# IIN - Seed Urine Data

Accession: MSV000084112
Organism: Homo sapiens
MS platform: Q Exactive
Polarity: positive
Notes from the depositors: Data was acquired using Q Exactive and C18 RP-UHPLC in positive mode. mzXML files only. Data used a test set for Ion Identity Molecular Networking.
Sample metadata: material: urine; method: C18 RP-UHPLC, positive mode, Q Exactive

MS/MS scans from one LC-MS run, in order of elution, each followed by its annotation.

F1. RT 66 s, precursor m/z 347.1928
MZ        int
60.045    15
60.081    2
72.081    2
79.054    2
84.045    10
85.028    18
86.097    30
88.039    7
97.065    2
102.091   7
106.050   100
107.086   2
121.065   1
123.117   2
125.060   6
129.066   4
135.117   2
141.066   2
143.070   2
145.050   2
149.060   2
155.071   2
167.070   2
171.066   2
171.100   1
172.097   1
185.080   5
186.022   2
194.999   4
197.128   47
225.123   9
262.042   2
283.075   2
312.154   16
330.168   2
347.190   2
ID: Ion C14H27N4O6+, likely [M+NH4]+ of C14H23N3O6; structure open. Estimated probability 0.98.
Chance of each structure: Gln-Ile-Ser, CCC(C)C(NC(=O)C(N)CCC(N)=O)C(=O)NC(CO)C(=O)O as [M+H]+: 0.05 | Gln-Leu-Ser, CC(C)CC(NC(=O)C(N)CCC(N)=O)C(=O)NC(CO)C(=O)O as [M+H]+: 0.05 | CC(C)CC(NC(=O)C1CCC(=O)N1)C(=O)NC(CO)C(=O)O as [M+NH4]+ (in silico): 0.04 | none of these: 0.86
Peak formulas, by exact mass: 60.045: C2H6NO+ | 84.045: C4H6NO+ | 85.028: C4H5O2+ | 86.097: C5H12N+ | 88.039: C3H6NO2+ | 102.091: C5H12NO+ | 106.050: C3H8NO3+ | 125.060: C7H9O2+ | 185.080: C9H13O4+ (C5H14N4O2 lost) | 197.128: C10H17N2O2+ (C4H10N2O4 lost) | 225.123: C11H17N2O3+ (C3H10N2O3 lost) | 312.154: C14H22N3O5+ (H2O + NH3 lost) | 347.190: C14H27N4O6+ precursor

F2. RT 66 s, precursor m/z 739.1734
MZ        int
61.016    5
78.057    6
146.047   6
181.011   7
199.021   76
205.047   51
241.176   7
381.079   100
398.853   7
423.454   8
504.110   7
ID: Unassigned.

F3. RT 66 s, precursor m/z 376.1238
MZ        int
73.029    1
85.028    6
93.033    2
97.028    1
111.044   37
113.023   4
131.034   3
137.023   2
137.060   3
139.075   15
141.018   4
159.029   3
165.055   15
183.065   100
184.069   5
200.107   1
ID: Ion C15H22NO10+, likely [M+NH4]+ of C15H18O10; structure open. Estimated probability 0.99.
Peak formulas, by exact mass: 85.028: C4H5O2+ | 111.044: C6H7O2+ | 139.075: C8H11O2+ | 165.055: C9H9O3+ | 183.065: C9H11O4+ (C6H11NO6 lost)

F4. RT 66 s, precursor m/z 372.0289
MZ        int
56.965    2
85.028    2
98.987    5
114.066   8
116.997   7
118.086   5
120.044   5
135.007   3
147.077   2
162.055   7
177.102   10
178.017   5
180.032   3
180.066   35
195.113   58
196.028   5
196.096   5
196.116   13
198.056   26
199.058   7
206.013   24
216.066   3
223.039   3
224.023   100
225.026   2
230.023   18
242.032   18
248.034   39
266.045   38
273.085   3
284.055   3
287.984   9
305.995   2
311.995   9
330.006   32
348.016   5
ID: No confident match or formula.

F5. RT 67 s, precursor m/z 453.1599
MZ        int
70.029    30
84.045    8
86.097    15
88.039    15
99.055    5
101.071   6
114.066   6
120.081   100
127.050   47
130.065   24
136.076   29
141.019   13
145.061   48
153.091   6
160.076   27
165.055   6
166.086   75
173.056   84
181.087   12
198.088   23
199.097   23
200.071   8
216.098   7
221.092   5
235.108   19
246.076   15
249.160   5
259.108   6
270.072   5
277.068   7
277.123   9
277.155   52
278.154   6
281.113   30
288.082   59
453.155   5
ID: Ion C19H25N4O9+, likely [M+H]+ of C19H24N4O9; structure open. Estimated probability 0.98.
Chance of each structure for C19H24N4O9 [M+H]+: NCC(=O)NC(CC(=O)O)C(=O)NC(CC(=O)O)C(=O)NC(Cc1ccccc1)C(=O)O (in silico): 0.07 | NC(CC(=O)O)C(=O)NCC(=O)NC(CC(=O)O)C(=O)NC(Cc1ccccc1)C(=O)O (in silico): 0.04 | none of these: 0.89
Peak formulas, by exact mass: 70.029: C3H4NO+ | 84.045: C4H6NO+ | 86.097: C5H12N+ | 88.039: C3H6NO2+ | 99.055: C4H7N2O+ | 101.071: C4H9N2O+ | 114.066: C4H8N3O+ | 120.081: C8H10N+ | 127.050: C5H7N2O2+ | 130.065: C9H8N+ | 136.076: C8H10NO+ | 141.019: C6H5O4+ | 145.061: C5H9N2O3+ | 153.091: C9H13O2+ | 160.076: C10H10NO+ | 165.055: C9H9O3+ | 166.086: C9H12NO2+ | 173.056: C6H9N2O4+ | 198.088: C8H12N3O3+ | 200.071: C12H10NO2+ | 216.098: C8H14N3O4+ | 221.092: C11H13N2O3+ | 235.108: C12H15N2O3+ | 246.076: C13H12NO4+ | 249.160: C14H21N2O2+ | 259.108: C14H15N2O3+ (C5H10N2O6 lost) | 270.072: C10H12N3O6+ (C9H13NO3 lost) | 277.155: C15H21N2O3+ (C4H4N2O6 lost) | 281.113: C13H17N2O5+ (C6H8N2O4 lost) | 288.082: C10H14N3O7+ (C9H11NO2 lost)

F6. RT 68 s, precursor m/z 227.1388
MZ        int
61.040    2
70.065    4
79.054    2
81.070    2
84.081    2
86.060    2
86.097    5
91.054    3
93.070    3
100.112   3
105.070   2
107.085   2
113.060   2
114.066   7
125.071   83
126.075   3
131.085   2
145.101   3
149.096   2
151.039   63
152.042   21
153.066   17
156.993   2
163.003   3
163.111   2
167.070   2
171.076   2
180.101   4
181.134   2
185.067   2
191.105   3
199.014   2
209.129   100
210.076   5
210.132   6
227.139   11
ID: Ion C11H19N2O3+, likely [M+H]+ of C11H18N2O3; structure open. Estimated probability 0.93.
Chance of each structure for C11H18N2O3 [M+H]+: cyclo(2-Hydroxy-Pro-Leu), CC(C)CC1NC(=O)C2(O)CCCN2C1=O: 0.08 | Cyclo-(L-Pro-4-OH-Leu), CC(C)(O)CC1NC(=O)C2CCCN2C1=O: 0.06 | none of these: 0.86
Peak formulas, by exact mass: 70.065: C4H8N+ (C7H11NO3 lost) | 86.097: C5H12N+ (C6H7NO3 lost) | 125.071: C6H9N2O+ (C5H10O2 lost) | 153.066: C7H9N2O2+ (C4H10O lost) | 209.129: C11H17N2O2+ (H2O lost) | 227.139: C11H19N2O3+ precursor

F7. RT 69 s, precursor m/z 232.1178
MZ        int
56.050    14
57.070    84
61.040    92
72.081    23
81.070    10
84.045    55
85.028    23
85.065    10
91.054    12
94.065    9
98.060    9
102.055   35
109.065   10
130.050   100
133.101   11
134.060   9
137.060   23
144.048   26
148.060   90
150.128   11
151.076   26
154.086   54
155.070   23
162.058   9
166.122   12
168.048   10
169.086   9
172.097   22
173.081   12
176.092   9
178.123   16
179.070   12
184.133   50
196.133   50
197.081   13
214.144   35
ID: Ion C10H18NO5+, likely [M+H]+ of C10H17NO5; structure open. Class: Carboxylic acids and derivatives. Estimated probability 0.99.
Chance of each structure for C10H17NO5 [M+H]+: CC(C)CC(=O)NC(CCC(=O)O)C(=O)O: 0.19 | 2-(2-methylbutanoylamino)pentanedioic acid, CCC(C)C(=O)NC(CCC(=O)O)C(=O)O: 0.10 | none of these: 0.71
Peak formulas, by exact mass: 56.050: C3H6N+ (C7H12O5 lost) | 57.070: C4H9+ (C6H9NO5 lost) | 72.081: C4H10N+ (C6H8O5 lost) | 81.070: C6H9+ (C4H9NO5 lost) | 84.045: C4H6NO+ (C6H12O4 lost) | 85.028: C4H5O2+ (C6H13NO3 lost) | 85.065: C5H9O+ (C5H9NO4 lost) | 91.054: C7H7+ (C3H11NO5 lost) | 94.065: C6H8N+ (C4H10O5 lost) | 98.060: C5H8NO+ (C5H10O4 lost) | 102.055: C4H8NO2+ (C6H10O3 lost) | 109.065: C7H9O+ (C3H9NO4 lost) | 130.050: C5H8NO3+ (C5H10O2 lost) | 134.060: C8H8NO+ (C2H10O4 lost) | 137.060: C8H9O2+ (C2H9NO3 lost) | 148.060: C5H10NO4+ (C5H8O lost) | 151.076: C9H11O2+ (CH7NO3 lost) | 154.086: C8H12NO2+ (C2H6O3 lost) | 155.070: C8H11O3+ (C2H7NO2 lost) | 169.086: C9H13O3+ (CH5NO2 lost) | 172.097: C8H14NO3+ (C2H4O2 lost) | 173.081: C8H13O4+ (C2H5NO lost) | 176.092: C7H14NO4+ (C3H4O lost) | 179.070: C10H11O3+ (2 H2O + NH3 lost) | 197.081: C10H13O4+ (H2O + NH3 lost)

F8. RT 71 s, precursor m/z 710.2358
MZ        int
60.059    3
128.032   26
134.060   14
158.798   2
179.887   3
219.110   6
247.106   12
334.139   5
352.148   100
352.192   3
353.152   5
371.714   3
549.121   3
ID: Unknown.

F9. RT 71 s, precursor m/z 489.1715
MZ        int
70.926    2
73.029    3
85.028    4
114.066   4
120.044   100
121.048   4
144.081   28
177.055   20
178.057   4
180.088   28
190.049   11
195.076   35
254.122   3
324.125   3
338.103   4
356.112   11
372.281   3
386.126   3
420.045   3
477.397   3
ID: Unassigned.

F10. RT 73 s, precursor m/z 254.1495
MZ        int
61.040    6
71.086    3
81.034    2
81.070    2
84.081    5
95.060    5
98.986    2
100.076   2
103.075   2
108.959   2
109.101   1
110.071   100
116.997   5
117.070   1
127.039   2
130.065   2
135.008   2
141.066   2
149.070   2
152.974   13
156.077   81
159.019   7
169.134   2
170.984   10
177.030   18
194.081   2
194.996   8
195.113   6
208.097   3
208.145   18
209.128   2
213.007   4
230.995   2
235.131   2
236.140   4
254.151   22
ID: [M+H]+ of C12H19N3O3; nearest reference CCCCCC(=O)NC(Cc1c[nH]cn1)C(=O)O, or a close isomer.
Peak formulas, by exact mass: 71.086: C5H11+ (C7H9N3O3 lost) | 84.081: C5H10N+ (C7H10N2O3 lost) | 95.060: C5H7N2+ (C7H13NO3 lost) | 100.076: C5H10NO+ (C7H10N2O2 lost) | 110.071: C5H8N3+ (C7H12O3 lost) | 156.077: C6H10N3O2+ (C6H10O lost) | 169.134: C9H17N2O+ (C3H3NO2 lost) | 195.113: C10H15N2O2+ (C2H5NO lost) | 208.097: C11H14NO3+ (CH6N2 lost) | 208.145: C11H18N3O+ (CH2O2 lost) | 209.128: C11H17N2O2+ (CH3NO lost) | 236.140: C12H18N3O2+ (H2O lost) | 254.151: C12H20N3O3+ precursor

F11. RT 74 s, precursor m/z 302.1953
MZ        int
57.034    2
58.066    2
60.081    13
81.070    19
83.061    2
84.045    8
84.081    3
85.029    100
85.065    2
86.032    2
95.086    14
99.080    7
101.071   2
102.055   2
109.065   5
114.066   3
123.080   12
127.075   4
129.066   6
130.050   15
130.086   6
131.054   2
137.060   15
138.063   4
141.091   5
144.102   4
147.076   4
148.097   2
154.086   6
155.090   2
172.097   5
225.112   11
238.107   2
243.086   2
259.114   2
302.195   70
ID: Fragments are those of a acylcarnitine. Mass fits CAR 8:1;O, C15H27NO5, as [M+H]+.
Peak formulas, by exact mass: 60.081: C3H10N+ | 81.070: C6H9+ | 84.045: C4H6NO+ | 85.029: C4H5O2+ | 95.086: C7H11+ | 99.080: C6H11O+ | 109.065: C7H9O+ (C8H19NO4 lost) | 123.080: C8H11O+ (C7H17NO4 lost) | 127.075: C7H11O2+ (C8H17NO3 lost) | 130.050: C5H8NO3+ (C10H20O2 lost) | 130.086: C6H12NO2+ (C9H16O3 lost) | 137.060: C8H9O2+ (C7H19NO3 lost) | 141.091: C8H13O2+ (C7H15NO3 lost) | 154.086: C8H12NO2+ (C7H16O3 lost) | 172.097: C8H14NO3+ (C7H14O2 lost) | 225.112: C12H17O4+ (C3H11NO lost) | 302.195: C15H28NO5+ precursor

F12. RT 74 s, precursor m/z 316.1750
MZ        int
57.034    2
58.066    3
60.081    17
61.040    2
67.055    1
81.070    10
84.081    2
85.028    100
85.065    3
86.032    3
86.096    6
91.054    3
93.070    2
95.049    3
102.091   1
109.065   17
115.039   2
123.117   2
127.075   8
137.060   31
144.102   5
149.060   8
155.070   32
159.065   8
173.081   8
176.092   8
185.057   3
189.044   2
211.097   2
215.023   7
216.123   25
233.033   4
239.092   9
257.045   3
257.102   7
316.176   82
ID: acylcarnitine; CAR 8:2;O2; C15H25NO6; [M+H]+. Only the carbons, unsaturation and extra oxygens of the chain are known.
Peak formulas, by exact mass: 60.081: C3H10N+ | 81.070: C6H9+ | 85.028: C4H5O2+ | 86.096: C5H12N+ | 109.065: C7H9O+ | 127.075: C7H11O2+ (C8H15NO4 lost) | 137.060: C8H9O2+ (C7H17NO4 lost) | 144.102: C7H14NO2+ (C8H12O4 lost) | 149.060: C9H9O2+ (C6H17NO4 lost) | 155.070: C8H11O3+ (C7H15NO3 lost) | 159.065: C7H11O4+ (C8H15NO2 lost) | 173.081: C8H13O4+ (C7H13NO2 lost) | 176.092: C7H14NO4+ (C8H12O2 lost) | 216.123: C10H18NO4+ (C5H8O2 lost) | 239.092: C12H15O5+ (C3H11NO lost) | 257.102: C12H17O6+ (C3H9N lost) | 316.176: C15H26NO6+ precursor

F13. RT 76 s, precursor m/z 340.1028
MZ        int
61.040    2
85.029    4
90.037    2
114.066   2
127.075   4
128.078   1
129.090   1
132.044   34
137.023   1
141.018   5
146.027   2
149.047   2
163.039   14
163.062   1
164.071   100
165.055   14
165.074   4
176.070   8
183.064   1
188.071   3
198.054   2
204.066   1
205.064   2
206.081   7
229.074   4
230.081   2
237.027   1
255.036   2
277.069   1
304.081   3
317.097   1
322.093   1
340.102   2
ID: Ion C15H18NO8+, likely [M+H]+ of C15H17NO8; structure open. Estimated probability 0.98.
Peak formulas, by exact mass: 132.044: C8H6NO+ | 141.018: C6H5O4+ (C9H13NO4 lost) | 163.039: C9H7O3+ (C6H11NO5 lost) | 164.071: C9H10NO2+ (C6H8O6 lost) | 165.055: C9H9O3+ (C6H9NO5 lost) | 176.070: C10H10NO2+ (C5H8O6 lost) | 206.081: C11H12NO3+ (C4H6O5 lost) | 340.102: C15H18NO8+ precursor

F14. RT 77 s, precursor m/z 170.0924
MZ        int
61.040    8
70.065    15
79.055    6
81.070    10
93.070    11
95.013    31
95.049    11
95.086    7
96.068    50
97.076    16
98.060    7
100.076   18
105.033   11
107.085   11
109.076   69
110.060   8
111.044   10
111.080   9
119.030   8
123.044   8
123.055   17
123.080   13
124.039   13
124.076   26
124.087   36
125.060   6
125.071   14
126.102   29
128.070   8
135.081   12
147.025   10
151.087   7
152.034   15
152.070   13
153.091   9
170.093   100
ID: Composition C7H12N3O2+; not identified further. Estimated probability 1.00.
Peak formulas, by exact mass: 70.065: C4H8N+ (C3H4N2O2 lost) | 79.055: C6H7+ (CH5N3O2 lost) | 81.070: C6H9+ (CH3N3O2 lost) | 95.013: C5H3O2+ (C2H9N3 lost) | 95.049: C6H7O+ (CH5N3O lost) | 97.076: C5H9N2+ (C2H3NO2 lost) | 98.060: C5H8NO+ (C2H4N2O lost) | 100.076: C5H10NO+ (C2H2N2O lost) | 109.076: C6H9N2+ (CH3NO2 lost) | 110.060: C6H8NO+ (CH4N2O lost) | 111.044: C6H7O2+ (CH5N3 lost) | 123.055: C6H7N2O+ (CH5NO lost) | 124.039: C6H6NO2+ (CH6N2 lost) | 124.087: C6H10N3+ (CH2O2 lost) | 125.071: C6H9N2O+ (CH3NO lost) | 126.102: C6H12N3+ (CO2 lost) | 128.070: C6H10NO2+ (CH2N2 lost) | 170.093: C7H12N3O2+ precursor

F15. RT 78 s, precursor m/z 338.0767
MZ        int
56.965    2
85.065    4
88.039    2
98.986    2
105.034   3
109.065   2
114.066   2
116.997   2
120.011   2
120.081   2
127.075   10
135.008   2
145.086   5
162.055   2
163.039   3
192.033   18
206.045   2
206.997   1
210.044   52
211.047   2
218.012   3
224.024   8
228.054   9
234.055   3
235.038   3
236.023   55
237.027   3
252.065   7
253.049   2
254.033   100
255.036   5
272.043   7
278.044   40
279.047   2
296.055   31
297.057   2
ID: Unassigned.

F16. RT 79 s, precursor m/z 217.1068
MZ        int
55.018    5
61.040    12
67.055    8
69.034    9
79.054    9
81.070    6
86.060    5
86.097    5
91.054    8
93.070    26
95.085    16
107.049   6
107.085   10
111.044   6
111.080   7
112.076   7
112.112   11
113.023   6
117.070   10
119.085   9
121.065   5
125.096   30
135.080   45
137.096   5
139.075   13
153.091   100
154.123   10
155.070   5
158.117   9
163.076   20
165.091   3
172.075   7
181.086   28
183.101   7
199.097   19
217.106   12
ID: Ion C10H17O5+, likely [M+H]+ of C10H16O5; structure open. Estimated probability 0.92.
Peak formulas, by exact mass: 55.018: C3H3O+ (C7H14O4 lost) | 67.055: C5H7+ (C5H10O5 lost) | 69.034: C4H5O+ (C6H12O4 lost) | 79.054: C6H7+ (C4H10O5 lost) | 81.070: C6H9+ (C4H8O5 lost) | 91.054: C7H7+ (C3H10O5 lost) | 93.070: C7H9+ (C3H8O5 lost) | 95.085: C7H11+ (C3H6O5 lost) | 107.049: C7H7O+ (C3H10O4 lost) | 107.085: C8H11+ (C2H6O5 lost) | 111.044: C6H7O2+ (C4H10O3 lost) | 111.080: C7H11O+ (C3H6O4 lost) | 113.023: C5H5O3+ (C5H12O2 lost) | 117.070: C9H9+ (CH8O5 lost) | 119.085: C9H11+ (CH6O5 lost) | 121.065: C8H9O+ (C2H8O4 lost) | 125.096: C8H13O+ (C2H4O4 lost) | 135.080: C9H11O+ (CH6O4 lost) | 137.096: C9H13O+ (CH4O4 lost) | 139.075: C8H11O2+ (C2H6O3 lost) | 153.091: C9H13O2+ (CH2O2 + H2O lost) | 155.070: C8H11O3+ (C2H6O2 lost) | 163.076: C10H11O2+ (3 H2O lost) | 181.086: C10H13O3+ (2 H2O lost) | 199.097: C10H15O4+ (H2O lost) | 217.106: C10H17O5+ precursor

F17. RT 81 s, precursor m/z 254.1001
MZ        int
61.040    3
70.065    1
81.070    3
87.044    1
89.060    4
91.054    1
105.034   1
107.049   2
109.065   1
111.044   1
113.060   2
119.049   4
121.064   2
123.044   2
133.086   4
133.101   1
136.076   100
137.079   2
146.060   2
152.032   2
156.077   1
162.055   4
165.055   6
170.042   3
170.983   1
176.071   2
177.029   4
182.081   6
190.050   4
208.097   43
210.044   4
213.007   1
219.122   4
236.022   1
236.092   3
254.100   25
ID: Unknown.

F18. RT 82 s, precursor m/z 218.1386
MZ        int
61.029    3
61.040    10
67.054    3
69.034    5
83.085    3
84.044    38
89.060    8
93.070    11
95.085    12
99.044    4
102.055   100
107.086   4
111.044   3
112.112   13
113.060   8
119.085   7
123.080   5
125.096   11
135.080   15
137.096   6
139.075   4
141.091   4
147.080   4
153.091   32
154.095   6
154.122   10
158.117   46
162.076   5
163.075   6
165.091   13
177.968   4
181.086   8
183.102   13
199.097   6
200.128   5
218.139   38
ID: Composition C10H20NO4+; not identified further. Class: Carboxylic acids and derivatives. Estimated probability 1.00.
Peak formulas, by exact mass: 69.034: C4H5O+ (C6H15NO3 lost) | 84.044: C4H6NO+ (C6H14O3 lost) | 89.060: C4H9O2+ (C6H11NO2 lost) | 93.070: C7H9+ (C3H11NO4 lost) | 95.085: C7H11+ (C3H9NO4 lost) | 102.055: C4H8NO2+ (C6H12O2 lost) | 107.086: C8H11+ (C2H9NO4 lost) | 112.112: C7H14N+ (C3H6O4 lost) | 113.060: C6H9O2+ (C4H11NO2 lost) | 119.085: C9H11+ (CH9NO4 lost) | 123.080: C8H11O+ (C2H9NO3 lost) | 125.096: C8H13O+ (C2H7NO3 lost) | 135.080: C9H11O+ (CH9NO3 lost) | 137.096: C9H13O+ (CH7NO3 lost) | 147.080: C10H11O+ (H9NO3 lost) | 153.091: C9H13O2+ (CH7NO2 lost) | 154.122: C9H16NO+ (CH2O2 + H2O lost) | 158.117: C8H16NO2+ (C2H4O2 lost) | 162.076: C6H12NO4+ (C4H8 lost) | 165.091: C10H13O2+ (2 H2O + NH3 lost) | 183.102: C10H15O3+ (H2O + NH3 lost) | 200.128: C10H18NO3+ (H2O lost) | 218.139: C10H20NO4+ precursor
